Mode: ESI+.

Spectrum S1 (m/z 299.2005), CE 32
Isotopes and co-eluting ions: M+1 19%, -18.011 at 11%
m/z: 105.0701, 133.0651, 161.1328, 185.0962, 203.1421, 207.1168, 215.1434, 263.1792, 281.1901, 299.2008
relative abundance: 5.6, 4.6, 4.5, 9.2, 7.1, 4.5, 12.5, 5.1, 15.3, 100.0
annotation: C8H9+, C9H9O+, C12H17+, C13H13O+, -, -, C15H19O+ loss of C5H8O, C20H23+ loss of 2 H2O, C20H25O+ loss of H2O, C20H27O2+ precursor
Interpretation: The ion is C20H27O2+. May be an in-source fragment. Estimated probability 1.00. Elutes at 13.0 min.

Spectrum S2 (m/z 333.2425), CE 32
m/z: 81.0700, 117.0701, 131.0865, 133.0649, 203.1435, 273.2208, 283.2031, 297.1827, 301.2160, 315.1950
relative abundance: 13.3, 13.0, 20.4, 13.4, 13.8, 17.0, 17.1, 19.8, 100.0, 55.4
annotation: C6H9+, C9H9+, C10H11+, C9H9O+, C14H19O+, C19H29O+ loss of C2H4O2, -, -, C20H29O2+ loss of CH4O, -
Interpretation: The ion is C21H33O3+. Estimated probability 1.00. Elutes at 13.0 min.
Candidates, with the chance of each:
  20% CCCCCC(O)C=CC1C(=O)C=CC1CCCCCCC(=O)OC as [M+H-H2O]+
  5% CCCCCC=CC=C1C=CC(=O)C1CCCCCCC(=O)OC as [M+H]+ (in silico)
  3% Prostaglandin A1 methyl ester, CCCCCC(O)C=CC1C=CC(=O)C1CCCCCCC(=O)OC as [M+H-H2O]+
  72% not listed

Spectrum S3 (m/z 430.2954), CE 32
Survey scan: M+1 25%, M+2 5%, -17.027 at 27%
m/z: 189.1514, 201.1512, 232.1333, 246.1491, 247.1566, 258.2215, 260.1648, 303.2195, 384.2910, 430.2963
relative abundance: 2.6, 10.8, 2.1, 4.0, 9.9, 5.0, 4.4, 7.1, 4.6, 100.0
annotation: C13H19N+•, C14H19N+•, C14H18NO2+, C15H20NO2+, C15H21NO2+•, C18H28N+, C16H22NO2+, C19H29NO2+•, C25H38NO2+ loss of CH2O2, C26H40NO4+ precursor
Interpretation: The ion is C26H40NO4+. Estimated probability 0.95. Elutes at 13.1 min.

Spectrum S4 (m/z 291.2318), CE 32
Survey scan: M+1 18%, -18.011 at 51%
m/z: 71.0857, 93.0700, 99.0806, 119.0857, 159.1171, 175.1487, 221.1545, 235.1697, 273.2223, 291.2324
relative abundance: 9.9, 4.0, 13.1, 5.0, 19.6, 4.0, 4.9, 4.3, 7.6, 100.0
annotation: C5H11+, C7H9+, C6H11O+, C9H11+, C12H15+, C13H19+, C14H21O2+ loss of C5H10, C15H23O2+ loss of C4H8, C19H29O+ loss of H2O, C19H31O2+ precursor
Interpretation: The ion is C19H31O2+. Estimated probability 1.00. Elutes at 13.1 min.

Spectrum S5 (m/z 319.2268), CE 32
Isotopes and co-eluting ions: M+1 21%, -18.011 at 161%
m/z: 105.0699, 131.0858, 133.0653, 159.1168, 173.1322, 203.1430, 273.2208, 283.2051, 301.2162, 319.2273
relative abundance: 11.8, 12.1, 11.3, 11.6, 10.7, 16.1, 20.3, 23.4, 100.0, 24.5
annotation: C8H9+, C10H11+, C9H9O+, C12H15+, C13H17+, C14H19O+, C19H29O+ loss of CH2O2, C20H27O+ loss of 2 H2O, C20H29O2+ loss of H2O, C20H31O3+ precursor
Interpretation: The ion is C20H31O3+. Estimated probability 1.00. Elutes at 13.1 min.

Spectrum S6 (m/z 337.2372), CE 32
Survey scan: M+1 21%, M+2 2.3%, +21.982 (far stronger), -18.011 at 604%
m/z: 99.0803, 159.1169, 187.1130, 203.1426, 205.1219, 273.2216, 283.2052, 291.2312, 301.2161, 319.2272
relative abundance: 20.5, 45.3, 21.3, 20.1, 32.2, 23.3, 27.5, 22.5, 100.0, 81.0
annotation: C6H11O+, C12H15+, -, C14H19O+, C13H17O2+, C19H29O+ loss of CH2O2 + H2O, C20H27O+ loss of 3 H2O, C19H31O2+ loss of CH2O2, C20H29O2+ loss of 2 H2O, C20H31O3+ loss of H2O
Interpretation: The ion is C20H33O4+. Estimated probability 1.00. Elutes at 13.1 min.

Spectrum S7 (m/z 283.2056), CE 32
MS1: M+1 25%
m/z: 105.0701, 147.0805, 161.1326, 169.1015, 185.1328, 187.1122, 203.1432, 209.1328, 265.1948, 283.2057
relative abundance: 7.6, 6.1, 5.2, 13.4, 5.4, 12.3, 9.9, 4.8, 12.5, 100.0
annotation: C8H9+, C10H11O+, C12H17+, C13H13+, C14H17+ loss of C6H10O, C13H15O+ loss of C7H12, C14H19O+ loss of C6H8, C16H17+ loss of C4H10O, C20H25+ loss of H2O, C20H27O+ precursor
Interpretation: The ion is C20H27O+. Estimated probability 1.00. May be an in-source fragment of S5. Elutes at 13.1 min.

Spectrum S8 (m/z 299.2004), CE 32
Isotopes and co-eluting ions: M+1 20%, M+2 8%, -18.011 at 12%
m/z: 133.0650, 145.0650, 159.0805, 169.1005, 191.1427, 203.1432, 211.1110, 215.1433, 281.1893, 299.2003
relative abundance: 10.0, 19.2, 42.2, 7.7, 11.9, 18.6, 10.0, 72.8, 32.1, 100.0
annotation: C9H9O+, C10H9O+, C11H11O+, C13H13+, C13H19O+, C14H19O+ loss of C6H8O, C15H15O+ loss of C5H12O, C15H19O+ loss of C5H8O, C20H25O+ loss of H2O, C20H27O2+ precursor
Interpretation: The ion is C20H27O2+. May be an in-source fragment. Estimated probability 1.00. Elutes at 13.1 min.

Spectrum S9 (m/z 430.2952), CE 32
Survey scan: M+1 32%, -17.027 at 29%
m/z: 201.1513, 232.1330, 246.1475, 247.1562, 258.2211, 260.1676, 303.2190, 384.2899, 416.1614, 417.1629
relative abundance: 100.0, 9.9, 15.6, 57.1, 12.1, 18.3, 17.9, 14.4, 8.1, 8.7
annotation: C14H19N+•, C14H18NO2+, -, C15H21NO2+•, C18H28N+, -, C19H29NO2+•, C25H38NO2+ loss of CH2O2, -, -
Interpretation: The ion is C26H40NO4+. Estimated probability 0.95. Elutes at 13.1 min.

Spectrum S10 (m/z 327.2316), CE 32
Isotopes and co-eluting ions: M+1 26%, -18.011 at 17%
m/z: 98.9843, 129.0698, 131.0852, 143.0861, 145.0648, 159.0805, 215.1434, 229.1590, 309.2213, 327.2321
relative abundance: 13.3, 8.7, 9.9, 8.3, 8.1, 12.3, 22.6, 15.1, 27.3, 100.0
annotation: -, C10H9+, C10H11+, C11H11+, C10H9O+, C11H11O+, C15H19O+, C16H21O+ loss of C6H10O, C22H29O+ loss of H2O, C22H31O2+ precursor
Interpretation: The ion is C22H31O2+. Estimated probability 1.00. Elutes at 13.2 min.

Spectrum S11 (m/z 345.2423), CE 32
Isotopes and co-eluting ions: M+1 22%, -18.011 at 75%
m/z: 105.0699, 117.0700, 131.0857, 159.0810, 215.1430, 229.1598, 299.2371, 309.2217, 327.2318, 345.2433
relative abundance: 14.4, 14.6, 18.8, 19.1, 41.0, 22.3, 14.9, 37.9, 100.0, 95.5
annotation: C8H9+, C9H9+, C10H11+, C11H11O+, C15H19O+, C16H21O+, C21H31O+ loss of CH2O2, C22H29O+ loss of 2 H2O, C22H31O2+ loss of H2O, C22H33O3+ precursor
Interpretation: The ion is C22H33O3+. Estimated probability 1.00. Elutes at 13.2 min.

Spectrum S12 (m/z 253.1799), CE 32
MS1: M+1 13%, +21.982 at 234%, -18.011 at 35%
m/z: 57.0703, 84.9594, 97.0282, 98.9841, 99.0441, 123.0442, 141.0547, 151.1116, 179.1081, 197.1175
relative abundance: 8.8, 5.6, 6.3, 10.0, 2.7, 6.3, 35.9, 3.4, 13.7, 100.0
annotation: C4H9+, -, C5H5O2+, -, -, C7H7O2+, C7H9O3+, -, -, C11H17O3+ loss of C4H8
Interpretation: Likely formula C15H24O3 ([M+H]+, ion C15H25O3+). Estimated probability 0.93. Elutes at 13.2 min.
Candidates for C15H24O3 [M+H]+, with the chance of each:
  9% 5,7-ditert-butyl-8-oxabicyclo[3.2.1]octane-3,6-dione, CC(C)(C)C1C(=O)C2(C(C)(C)C)CC(=O)CC1O2
  4% CC(C)(C)CC(=O)C=CC=CC(=O)OC(C)(C)C (in silico)
  87% not listed

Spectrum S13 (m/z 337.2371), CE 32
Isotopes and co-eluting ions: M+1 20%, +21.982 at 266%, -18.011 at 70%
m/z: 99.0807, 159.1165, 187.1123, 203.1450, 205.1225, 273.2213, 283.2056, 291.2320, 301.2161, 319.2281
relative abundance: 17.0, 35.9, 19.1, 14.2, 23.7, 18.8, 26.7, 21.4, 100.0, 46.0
annotation: C6H11O+, C12H15+, -, -, C13H17O2+, C19H29O+ loss of CH2O2 + H2O, C20H27O+ loss of 3 H2O, C19H31O2+ loss of CH2O2, C20H29O2+ loss of 2 H2O, C20H31O3+ loss of H2O
Interpretation: Likely formula C20H32O4 ([M+H]+, ion C20H33O4+). Estimated probability 0.70. Elutes at 13.2 min.
Candidates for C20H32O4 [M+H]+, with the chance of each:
  49% PGB1, CCCCCC(O)C=CC1=C(CCCCCCC(=O)O)C(=O)CC1
  51% not listed

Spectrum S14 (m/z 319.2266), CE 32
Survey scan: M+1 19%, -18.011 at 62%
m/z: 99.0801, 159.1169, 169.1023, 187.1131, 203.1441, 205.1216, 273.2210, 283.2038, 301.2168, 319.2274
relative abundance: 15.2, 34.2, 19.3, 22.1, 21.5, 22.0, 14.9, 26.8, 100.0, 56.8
annotation: C6H11O+, C12H15+, C13H13+, -, C14H19O+, C13H17O2+, C19H29O+ loss of CH2O2, -, C20H29O2+ loss of H2O, C20H31O3+ precursor
Interpretation: The ion is C20H31O3+. Estimated probability 1.00. Elutes at 13.2 min.

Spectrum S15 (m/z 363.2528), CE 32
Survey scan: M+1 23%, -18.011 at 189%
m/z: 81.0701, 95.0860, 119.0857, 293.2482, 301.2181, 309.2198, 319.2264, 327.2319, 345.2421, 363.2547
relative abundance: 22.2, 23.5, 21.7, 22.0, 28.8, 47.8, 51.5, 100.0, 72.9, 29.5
annotation: C6H9+, C7H11+, C9H11+, C19H33O2+ loss of C3H2O2, -, -, C20H31O3+ loss of C2H4O, C22H31O2+ loss of 2 H2O, C22H33O3+ loss of H2O, C22H35O4+ precursor
Interpretation: Level 3: related to the [M+H-H2O]+ ion of Prostaglandin E2, CCCCCC(O)C=CC1C(O)CC(=O)C1CC=CCCCC(=O)O, with +C2H4 (+28.0313 Da). Ion formula C22H35O4+. Treat the relationship as a lead only. Elutes at 13.2 min.

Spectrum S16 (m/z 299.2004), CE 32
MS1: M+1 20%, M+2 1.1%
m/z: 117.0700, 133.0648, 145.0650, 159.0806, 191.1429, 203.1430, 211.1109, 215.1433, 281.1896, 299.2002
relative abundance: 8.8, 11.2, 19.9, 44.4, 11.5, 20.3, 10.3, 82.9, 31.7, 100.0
annotation: C9H9+, C9H9O+, C10H9O+, C11H11O+, C13H19O+, C14H19O+ loss of C6H8O, -, C15H19O+ loss of C5H8O, C20H25O+ loss of H2O, C20H27O2+ precursor
Interpretation: The ion is C20H27O2+. Estimated probability 1.00. Elutes at 13.2 min.

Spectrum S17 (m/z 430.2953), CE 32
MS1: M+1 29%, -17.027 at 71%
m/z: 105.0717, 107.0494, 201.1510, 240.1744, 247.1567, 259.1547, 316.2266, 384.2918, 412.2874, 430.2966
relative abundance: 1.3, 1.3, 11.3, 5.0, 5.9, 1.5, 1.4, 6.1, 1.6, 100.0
annotation: -, C7H7O+, C14H19N+•, C17H22N+, C15H21NO2+•, -, C20H30NO2+, -, -, C26H40NO4+ precursor
Interpretation: The ion is C26H40NO4+. Estimated probability 0.97. Elutes at 13.2 min.

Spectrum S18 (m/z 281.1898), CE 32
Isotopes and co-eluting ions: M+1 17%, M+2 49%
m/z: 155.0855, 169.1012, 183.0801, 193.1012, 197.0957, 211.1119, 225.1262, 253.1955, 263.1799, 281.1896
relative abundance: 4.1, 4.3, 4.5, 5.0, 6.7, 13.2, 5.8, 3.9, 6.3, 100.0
annotation: C12H11+, C13H13+, C13H11O+ loss of C7H14, C15H13+ loss of C5H12O, C14H13O+ loss of C6H12, C15H15O+ loss of C5H10, -, C19H25+ loss of CO, C20H23+ loss of H2O, C20H25O+ precursor
Interpretation: The ion is C20H25O+. May be an in-source fragment. Estimated probability 0.97. Elutes at 13.2 min.

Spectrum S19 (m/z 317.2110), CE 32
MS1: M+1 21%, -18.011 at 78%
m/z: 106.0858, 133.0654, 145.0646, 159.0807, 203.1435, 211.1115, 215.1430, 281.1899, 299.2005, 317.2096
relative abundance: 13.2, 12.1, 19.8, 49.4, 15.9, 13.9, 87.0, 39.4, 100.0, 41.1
annotation: -, C9H9O+, C10H9O+, C11H11O+, C14H19O+, -, C15H19O+, C20H25O+ loss of 2 H2O, C20H27O2+ loss of H2O, C20H29O3+ precursor
Interpretation: The ion is C20H29O3+. Estimated probability 1.00. Elutes at 13.2 min.

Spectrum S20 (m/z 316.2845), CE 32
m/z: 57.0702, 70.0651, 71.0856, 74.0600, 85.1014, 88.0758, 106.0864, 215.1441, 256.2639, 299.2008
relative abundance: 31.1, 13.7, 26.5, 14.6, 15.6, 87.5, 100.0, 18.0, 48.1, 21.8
annotation: C4H9+, C4H8N+, C5H11+, C3H8NO+, C6H13+, C4H10NO+, C4H12NO2+, -, C16H34NO+ loss of C2H4O2, -
Interpretation: The ion is C18H38NO3+. Estimated probability 1.00. Elutes at 13.2 min.
Candidates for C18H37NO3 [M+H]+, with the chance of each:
  25% N,N-bis(2-hydroxyethyl)tetradecanamide, CCCCCCCCCCCCCC(=O)N(CCO)CCO
  75% not listed

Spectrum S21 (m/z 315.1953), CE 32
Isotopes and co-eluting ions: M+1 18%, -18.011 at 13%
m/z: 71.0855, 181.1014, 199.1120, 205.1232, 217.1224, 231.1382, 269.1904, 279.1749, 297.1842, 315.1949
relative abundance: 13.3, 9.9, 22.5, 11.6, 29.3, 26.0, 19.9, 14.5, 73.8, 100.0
annotation: C5H11+, C14H13+, C14H15O+, C13H17O2+, C14H17O2+ loss of C6H10O, C15H19O2+ loss of C5H8O, C19H25O+ loss of CH2O2, C20H23O+ loss of 2 H2O, C20H25O2+ loss of H2O, C20H27O3+ precursor
Interpretation: The ion is C20H27O3+. Estimated probability 1.00. Elutes at 13.2 min.

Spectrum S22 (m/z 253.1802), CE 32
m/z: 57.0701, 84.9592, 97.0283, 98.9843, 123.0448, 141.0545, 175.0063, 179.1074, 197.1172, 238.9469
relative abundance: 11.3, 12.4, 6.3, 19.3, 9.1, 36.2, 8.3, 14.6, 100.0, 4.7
annotation: C4H9+, -, C5H5O2+, -, C7H7O2+, C7H9O3+, -, C11H15O2+ loss of C4H10O, C11H17O3+ loss of C4H8, -
Interpretation: Likely formula C15H24O3 ([M+H]+, ion C15H25O3+). Estimated probability 0.91. Elutes at 13.2 min.
Candidates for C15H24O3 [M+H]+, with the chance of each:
  9% 5,7-ditert-butyl-8-oxabicyclo[3.2.1]octane-3,6-dione, CC(C)(C)C1C(=O)C2(C(C)(C)C)CC(=O)CC1O2
  4% CC(C)(C)CC(=O)C=CC=CC(=O)OC(C)(C)C (in silico)
  87% not listed

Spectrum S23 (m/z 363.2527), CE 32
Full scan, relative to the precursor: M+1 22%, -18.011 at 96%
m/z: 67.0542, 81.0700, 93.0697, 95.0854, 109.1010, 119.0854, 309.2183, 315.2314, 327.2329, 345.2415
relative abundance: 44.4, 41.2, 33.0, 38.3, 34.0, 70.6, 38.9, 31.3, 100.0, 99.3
annotation: C5H7+, C6H9+, C7H9+, C7H11+, C8H13+, C9H11+, -, C21H31O2+ loss of CH4O2, C22H31O2+ loss of 2 H2O, -
Interpretation: The ion is C22H35O4+. Estimated probability 1.00. Elutes at 13.3 min.

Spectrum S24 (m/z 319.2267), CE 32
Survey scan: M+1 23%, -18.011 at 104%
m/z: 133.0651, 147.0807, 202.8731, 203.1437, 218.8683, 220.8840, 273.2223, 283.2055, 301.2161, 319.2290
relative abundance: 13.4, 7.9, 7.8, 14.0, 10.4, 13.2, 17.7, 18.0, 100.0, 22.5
annotation: C9H9O+, C10H11O+, -, C14H19O+, -, -, C19H29O+ loss of CH2O2, C20H27O+ loss of 2 H2O, C20H29O2+ loss of H2O, C20H31O3+ precursor
Interpretation: The ion is C20H31O3+. Estimated probability 1.00. Elutes at 13.3 min.

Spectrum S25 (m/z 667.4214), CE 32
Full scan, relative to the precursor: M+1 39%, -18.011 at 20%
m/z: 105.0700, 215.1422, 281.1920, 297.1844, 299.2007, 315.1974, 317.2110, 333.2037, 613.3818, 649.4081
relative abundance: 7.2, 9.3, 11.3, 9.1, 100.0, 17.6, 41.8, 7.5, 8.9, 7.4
annotation: C8H9+, C8H16FN6+, C17H26FO2+, -, C20H27O2+, C18H24FN4+, -, -, -, C34H50FN10O2+ loss of H2O
Interpretation: Ion C34H52FN10O3+; neutral C34H51FN10O3, RDBE 14; structure open. Elutes at 13.3 min.

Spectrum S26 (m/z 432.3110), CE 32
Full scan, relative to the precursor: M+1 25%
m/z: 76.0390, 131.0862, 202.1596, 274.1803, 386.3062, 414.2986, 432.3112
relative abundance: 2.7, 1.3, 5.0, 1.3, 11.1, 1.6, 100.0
annotation: C2H6NO2+, C10H11+, C14H20N+, C17H24NO2+, C25H40NO2+ loss of CH2O2, -, C26H42NO4+ precursor
Interpretation: The ion is C26H42NO4+. Estimated probability 0.99. Elutes at 13.3 min.

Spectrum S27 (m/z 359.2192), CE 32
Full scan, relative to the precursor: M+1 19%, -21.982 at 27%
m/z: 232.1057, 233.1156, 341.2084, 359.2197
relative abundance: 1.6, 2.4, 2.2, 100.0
annotation: -, C12H18NaO3+, C20H30NaO3+ loss of H2O, C20H32NaO4+ precursor
Interpretation: Likely formula C20H32O4 ([M+Na]+, ion C20H32NaO4+). Estimated probability 0.99. Elutes at 13.3 min.

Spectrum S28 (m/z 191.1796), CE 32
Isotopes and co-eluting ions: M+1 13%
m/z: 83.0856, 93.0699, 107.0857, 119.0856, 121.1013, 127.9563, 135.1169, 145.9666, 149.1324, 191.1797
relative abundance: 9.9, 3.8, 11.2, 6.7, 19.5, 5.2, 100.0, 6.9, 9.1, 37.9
annotation: C6H11+, -, C8H11+ loss of C6H12, C9H11+ loss of C5H12, C9H13+ loss of C5H10, -, C10H15+ loss of C4H8, -, C11H17+ loss of C3H6, C14H23+ precursor
Interpretation: The ion is C14H23+. Estimated probability 1.00. Elutes at 13.4 min.

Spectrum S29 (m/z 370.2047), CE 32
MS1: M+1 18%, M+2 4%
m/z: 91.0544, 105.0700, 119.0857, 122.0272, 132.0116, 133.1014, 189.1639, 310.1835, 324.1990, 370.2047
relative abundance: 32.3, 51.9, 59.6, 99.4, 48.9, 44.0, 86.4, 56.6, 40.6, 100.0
annotation: C7H7+, C8H9+, C9H11+, C3H8NO2S+, C4H6NO2S+, C10H13+, C14H21+, C17H28NO2S+ loss of C2H4O2, C18H30NO2S+ loss of CH2O2, C19H32NO4S+ precursor
Interpretation: The ion is C19H32NO4S+. Estimated probability 0.99. Elutes at 13.4 min.

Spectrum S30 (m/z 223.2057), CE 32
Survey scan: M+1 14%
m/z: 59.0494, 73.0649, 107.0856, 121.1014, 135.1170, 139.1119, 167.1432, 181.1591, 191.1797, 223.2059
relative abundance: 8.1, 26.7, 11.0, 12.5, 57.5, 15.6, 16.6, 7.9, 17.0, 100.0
annotation: C3H7O+, C4H9O+, C8H11+, C9H13+, C10H15+ loss of C5H12O, C9H15O+ loss of C6H12, C11H19O+ loss of C4H8, C12H21O+ loss of C3H6, C14H23+ loss of CH4O, C15H27O+ precursor
Interpretation: The ion is C15H27O+. Estimated probability 1.00. Elutes at 13.4 min.

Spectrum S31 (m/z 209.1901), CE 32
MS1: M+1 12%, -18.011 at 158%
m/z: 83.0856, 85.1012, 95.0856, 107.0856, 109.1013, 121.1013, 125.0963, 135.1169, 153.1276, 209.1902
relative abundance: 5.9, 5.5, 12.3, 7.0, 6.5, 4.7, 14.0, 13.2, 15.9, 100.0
annotation: C6H11+, C6H13+, C7H11+, C8H11+, C8H13+, C9H13+ loss of C5H12O, C8H13O+ loss of C6H12, C10H15+ loss of C4H10O, C10H17O+ loss of C4H8, C14H25O+ precursor
Interpretation: The ion is C14H25O+. Estimated probability 1.00. Elutes at 13.4 min.

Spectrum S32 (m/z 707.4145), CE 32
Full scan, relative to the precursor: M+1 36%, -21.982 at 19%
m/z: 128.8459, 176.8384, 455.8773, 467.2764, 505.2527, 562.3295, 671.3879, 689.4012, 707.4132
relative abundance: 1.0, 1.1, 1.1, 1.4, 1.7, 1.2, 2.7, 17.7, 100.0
annotation: -, -, -, -, -, C39H42F2N+, C44H50FN3O2+•, C44H51F2N4O+ loss of H2O, C44H53F2N4O2+ precursor
Interpretation: Level 4: C44H52F2N4O2 | [M+H]+. Elutes at 13.4 min.

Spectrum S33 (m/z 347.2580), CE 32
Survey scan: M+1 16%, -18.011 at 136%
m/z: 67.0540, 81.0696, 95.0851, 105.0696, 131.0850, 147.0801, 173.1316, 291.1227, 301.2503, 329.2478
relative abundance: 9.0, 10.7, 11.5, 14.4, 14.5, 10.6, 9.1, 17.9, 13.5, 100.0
annotation: C5H7+, C6H9+, C7H11+, C8H9+, C10H11+, C10H11O+, -, -, -, C22H33O2+ loss of H2O
Interpretation: The ion is C22H35O3+. Estimated probability 0.97. Elutes at 13.4 min.
Candidates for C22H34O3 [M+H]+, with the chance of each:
  4% CC(=O)C1CCC2C3CCC4CC(=O)CCC4(C)C3C(C)(O)CC12C
  4% CC(=O)C1C(C)CC2C3CCC4CC(=O)CCC4(C)C3C(O)CC21C
  4% CC(=O)C1CCC2C3CCC4CC(C)(O)CCC4(C)C3C(=O)CC12C
  88% not listed

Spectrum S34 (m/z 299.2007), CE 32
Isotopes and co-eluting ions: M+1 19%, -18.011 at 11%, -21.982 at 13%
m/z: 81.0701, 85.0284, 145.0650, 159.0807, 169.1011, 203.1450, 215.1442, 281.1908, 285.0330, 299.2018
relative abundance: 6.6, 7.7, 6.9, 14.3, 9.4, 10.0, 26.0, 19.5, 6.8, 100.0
annotation: C6H9+, C4H5O2+, C10H9O+, C11H11O+, C13H13+, -, C15H19O+ loss of C5H8O, C20H25O+ loss of H2O, -, C20H27O2+ precursor
Interpretation: The ion is C20H27O2+. Estimated probability 0.99. Elutes at 13.5 min.

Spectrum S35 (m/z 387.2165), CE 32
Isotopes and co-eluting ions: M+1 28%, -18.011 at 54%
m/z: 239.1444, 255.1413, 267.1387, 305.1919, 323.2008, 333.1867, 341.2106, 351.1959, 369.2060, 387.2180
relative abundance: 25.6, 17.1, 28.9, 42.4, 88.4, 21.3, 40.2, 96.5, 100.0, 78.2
annotation: -, -, C18H19O2+, -, C22H27O2+ loss of CH2O2 + H2O, -, C22H29O3+ loss of CH2O2, C23H27O3+ loss of 2 H2O, C23H29O4+ loss of H2O, C23H31O5+ precursor
Interpretation: The ion is C23H31O5+. Estimated probability 0.99. Elutes at 13.5 min.

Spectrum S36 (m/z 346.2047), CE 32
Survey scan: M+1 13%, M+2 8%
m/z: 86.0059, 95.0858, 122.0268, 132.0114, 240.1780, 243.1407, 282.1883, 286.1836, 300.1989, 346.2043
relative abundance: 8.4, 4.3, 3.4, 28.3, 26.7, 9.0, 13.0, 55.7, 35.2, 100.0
annotation: C3H4NS+, C7H11+, C3H8NO2S+, C4H6NO2S+, C14H26NS+, C13H23O2S+, C16H28NOS+ loss of CH2O2 + H2O, C15H28NO2S+ loss of C2H4O2, C16H30NO2S+ loss of CH2O2, C17H32NO4S+ precursor
Interpretation: Likely formula C17H31NO4S ([M+H]+, ion C17H32NO4S+). Estimated probability 0.87. Elutes at 13.5 min.

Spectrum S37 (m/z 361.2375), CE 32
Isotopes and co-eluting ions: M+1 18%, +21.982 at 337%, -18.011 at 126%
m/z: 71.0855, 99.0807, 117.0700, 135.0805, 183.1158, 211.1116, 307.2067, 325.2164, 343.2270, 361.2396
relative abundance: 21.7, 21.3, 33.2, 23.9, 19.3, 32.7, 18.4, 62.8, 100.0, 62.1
annotation: C5H11+, C6H11O+, C9H9+, C9H11O+, -, -, C22H27O+ loss of 3 H2O, C22H29O2+ loss of 2 H2O, C22H31O3+ loss of H2O, C22H33O4+ precursor
Interpretation: The ion is C22H33O4+. Estimated probability 1.00. Elutes at 13.5 min.

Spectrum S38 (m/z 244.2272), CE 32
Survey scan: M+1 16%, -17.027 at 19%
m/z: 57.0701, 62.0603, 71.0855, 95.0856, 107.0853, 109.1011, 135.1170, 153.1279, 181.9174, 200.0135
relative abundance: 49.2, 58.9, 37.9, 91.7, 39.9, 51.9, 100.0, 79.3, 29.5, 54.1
annotation: C4H9+, C2H8NO+, C5H11+, C7H11+, C8H11+, C8H13+, -, -, -, -
Interpretation: N-acylethanolamine; NAE 12:0; C14H29NO2; [M+H]+. Elutes at 13.6 min.

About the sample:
Organism or sample type: Homo sapiens
Mass spectrometer: Thermo Q Exactive HF-X Orbitrap
Clinical group: low semen quality
Material: seminal plasma
Birth outcome: Live birth
Sample: seminal quality: LSQ
Project: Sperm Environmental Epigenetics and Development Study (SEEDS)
